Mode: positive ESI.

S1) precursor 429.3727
165.0911 : 999 C10H13O2+, 429.3724 : 802 C29H49O2+ (precursor), 427.3914 : 153, 164.0809 : 140, 163.1117 : 127 C11H15O+, 137.0958 : 126 C9H13O+, 191.1073 : 90, 166.0937 : 76, 205.1187 : 72, 303.2292 : 68, 177.0936 : 67, 136.0877 : 65, 219.1407 : 64, 173.1329 : 61
Annotation: Composition C29H49O2+; not identified further. Confidence 0.99. It comes off at 9.2 min.

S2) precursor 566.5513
264.2681 : 999 C18H34N+, 548.5378 : 333 C36H70NO2+ (loss of H2O), 236.2394 : 184, 564.4745 : 147, 265.2724 : 132, 282.2793 : 114, 563.5359 : 109, 310.3111 : 105, 530.5422 : 91, 252.2716 : 87, 82.0623 : 62, 255.2466 : 58, 518.5304 : 55, 563.4278 : 55
Annotation: [M+H]+ of Cer 18:1;O2/18:0, C36H71NO3 (rule-based lipid annotation). Double-bond positions are not determined. It comes off at 12.0 min.

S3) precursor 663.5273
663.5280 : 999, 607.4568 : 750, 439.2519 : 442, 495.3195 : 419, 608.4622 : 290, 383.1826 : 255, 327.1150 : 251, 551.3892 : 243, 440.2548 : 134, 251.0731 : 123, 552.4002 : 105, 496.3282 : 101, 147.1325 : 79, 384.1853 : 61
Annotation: No confident match or formula. It comes off at 9.6 min.

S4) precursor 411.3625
411.3619 : 999, 109.0642 : 369 C7H9O+, 97.0638 : 347 C6H9O+, 123.0803 : 64 C8H11O+, 313.2510 : 57 C22H33O+ (loss of C7H14), 97.1000 : 57 C7H13+, 83.0842 : 50 C6H11+, 109.1014 : 50 C8H13+, 81.0692 : 45 C6H9+, 79.0541 : 44 C6H7+, 299.2322 : 42, 83.0489 : 36 C5H7O+, 95.0845 : 35 C7H11+, 121.1002 : 29 C9H13+
Annotation: C29H47O+; most likely C29H46O as [M+H]+. No structure assigned. Class: Steroids and steroid derivatives. Confidence 0.97. It comes off at 8.9 min.
Candidates for C29H46O [M+H]+, with the chance of each: Stigmasta-4,22-dien-3-one, CCC(C=CC(C)C1CCC2C3CCC4=CC(=O)CCC4(C)C3CCC12C)C(C)C (0.21); C=C(CCC(C)C1CCC2C3CCC4=CC(=O)CCC4(C)C3CCC12C)C(C)CC (0.03); other (0.76)

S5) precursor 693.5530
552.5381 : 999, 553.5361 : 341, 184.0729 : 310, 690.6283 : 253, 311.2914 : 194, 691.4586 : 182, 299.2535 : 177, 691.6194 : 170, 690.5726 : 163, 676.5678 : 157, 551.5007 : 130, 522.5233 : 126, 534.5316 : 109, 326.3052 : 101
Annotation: Unknown. It comes off at 12.0 min.

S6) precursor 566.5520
264.2686 : 999, 548.5452 : 611, 564.4836 : 252, 549.5443 : 223, 265.2742 : 172, 236.2374 : 162, 292.3029 : 119, 530.5276 : 114 C36H68NO+ (loss of 2 H2O), 282.2798 : 97, 237.2394 : 77, 563.4702 : 77, 550.5533 : 61, 564.5473 : 58, 95.0845 : 57 C7H11+
Annotation: Level 3: Cer 18:1;O2/18:0 | C36H71NO3 | [M+H]+. It comes off at 12.0 min.

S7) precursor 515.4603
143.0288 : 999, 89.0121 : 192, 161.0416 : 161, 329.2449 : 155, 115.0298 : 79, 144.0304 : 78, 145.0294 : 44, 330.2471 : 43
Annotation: No confident match or formula. It comes off at 9.6 min.

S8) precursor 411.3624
411.3625 : 999 C29H47O+ (precursor), 83.0852 : 239 C6H11+, 97.0634 : 200 C6H9O+, 109.0640 : 117 C7H9O+, 81.0688 : 54 C6H9+, 97.1007 : 41 C7H13+, 139.1468 : 34 C10H19+, 79.0540 : 26 C6H7+, 123.0798 : 24 C8H11O+, 133.1011 : 23 C10H13+, 95.0861 : 21 C7H11+, 98.0669 : 20, 271.2374 : 18, 275.2738 : 17
Annotation: C29H47O+; most likely C29H46O as [M+H]+. No structure assigned. Class: Steroids and steroid derivatives. Confidence 0.95. It comes off at 9.2 min.
Candidates for C29H46O [M+H]+, with the chance of each: Stigmasta-4,22-dien-3-one, CCC(C=CC(C)C1CCC2C3CCC4=CC(=O)CCC4(C)C3CCC12C)C(C)C (0.49); C=C(C)C(C)(C)CCC(C)C1CCC2C3CCC4=CC(=O)CCC4(C)C3CCC12C (0.04); CCC(=CCC(C)C)C(C)C1CCC2C3CCC4=CC(=O)CCC4(C)C3CCC12C (0.04); other (0.43)

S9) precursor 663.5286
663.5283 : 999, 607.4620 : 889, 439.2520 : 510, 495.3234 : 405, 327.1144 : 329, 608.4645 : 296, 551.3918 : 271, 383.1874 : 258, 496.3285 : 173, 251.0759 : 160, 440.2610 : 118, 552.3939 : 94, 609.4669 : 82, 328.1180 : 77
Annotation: Not annotated. It comes off at 9.6 min.

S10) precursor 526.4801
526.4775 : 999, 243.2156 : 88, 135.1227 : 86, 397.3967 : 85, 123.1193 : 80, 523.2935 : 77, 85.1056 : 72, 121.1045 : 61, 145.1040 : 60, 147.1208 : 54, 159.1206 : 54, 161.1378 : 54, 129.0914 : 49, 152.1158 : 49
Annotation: Unassigned. It comes off at 9.5 min.

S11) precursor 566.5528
264.2675 : 999 C18H34N+, 548.5389 : 681 C36H70NO2+ (loss of H2O), 564.4839 : 368, 265.2710 : 304, 282.2786 : 224 C18H36NO+, 236.2361 : 221 C16H30N+, 549.5461 : 164, 292.3012 : 146, 310.3132 : 118, 563.4417 : 88, 199.1505 : 85, 563.3826 : 82, 252.2612 : 79, 563.5549 : 77
Annotation: Level 3: Cer 18:1;O2/18:0 | C36H71NO3 | [M+H]+. Double-bond positions are not determined. It comes off at 11.9 min.

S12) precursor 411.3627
411.3624 : 999 C29H47O+ (precursor), 97.0640 : 344 C6H9O+, 109.0642 : 258 C7H9O+, 313.2537 : 71, 123.0795 : 51 C8H11O+, 299.2375 : 41, 97.1003 : 39 C7H13+, 393.3517 : 29, 83.0844 : 28 C6H11+, 81.0679 : 21, 255.2108 : 19, 111.1153 : 19, 133.1013 : 18 C10H13+, 110.0674 : 18
Annotation: C29H47O+; most likely C29H46O as [M+H]+. No structure assigned. Class: Steroids and steroid derivatives. Confidence 0.96. It comes off at 8.9 min.
Candidates for C29H46O [M+H]+, with the chance of each: Stigmasta-4,22-dien-3-one, CCC(C=CC(C)C1CCC2C3CCC4=CC(=O)CCC4(C)C3CCC12C)C(C)C (0.21); C=C(CCC(C)C1CCC2C3CCC4=CC(=O)CCC4(C)C3CCC12C)C(C)CC (0.03); other (0.76)

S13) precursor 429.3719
165.0902 : 999 C10H13O2+, 429.3715 : 814 C29H49O2+ (precursor), 164.0827 : 124 C10H12O2+•, 137.0942 : 107, 149.0945 : 87 C10H13O+, 205.1224 : 87, 177.0899 : 86 C11H13O2+, 191.1054 : 78 C12H15O2+, 427.3882 : 69, 166.0907 : 65, 136.0915 : 59, 163.1121 : 59, 219.1355 : 59, 119.0862 : 55
Annotation: Composition C29H49O2+; not identified further. Confidence 0.99. It comes off at 9.2 min.

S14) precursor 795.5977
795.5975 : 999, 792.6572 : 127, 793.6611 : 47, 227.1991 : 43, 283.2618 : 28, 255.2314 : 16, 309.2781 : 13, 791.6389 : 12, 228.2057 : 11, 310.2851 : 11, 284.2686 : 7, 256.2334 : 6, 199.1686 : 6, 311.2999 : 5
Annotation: Not annotated. It comes off at 9.4 min.

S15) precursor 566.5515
264.2691 : 999, 548.5420 : 323, 530.5331 : 253, 566.5511 : 175 C36H72NO3+ (precursor), 282.2780 : 162 C18H36NO+, 265.2727 : 155, 236.2410 : 119, 564.5191 : 74, 121.0986 : 64, 564.4839 : 60, 184.1664 : 58, 95.0524 : 56, 252.2737 : 54, 549.5358 : 54
Annotation: Lipid: Cer 18:1;O2/18:0 (C36H71NO3, [M+H]+). Double-bond positions are not determined. It comes off at 11.9 min.

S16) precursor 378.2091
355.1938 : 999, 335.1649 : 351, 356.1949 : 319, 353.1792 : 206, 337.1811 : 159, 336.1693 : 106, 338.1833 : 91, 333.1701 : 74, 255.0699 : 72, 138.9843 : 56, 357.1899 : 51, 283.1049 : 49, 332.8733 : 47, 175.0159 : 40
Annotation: No annotation. It comes off at 10.9 min.

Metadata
Species: Homo sapiens
Acquired on: maXis
Sample metadata: material: feces (swab extract); extract: 90% ethanol-water
Study: AMG Veg 500 09222016
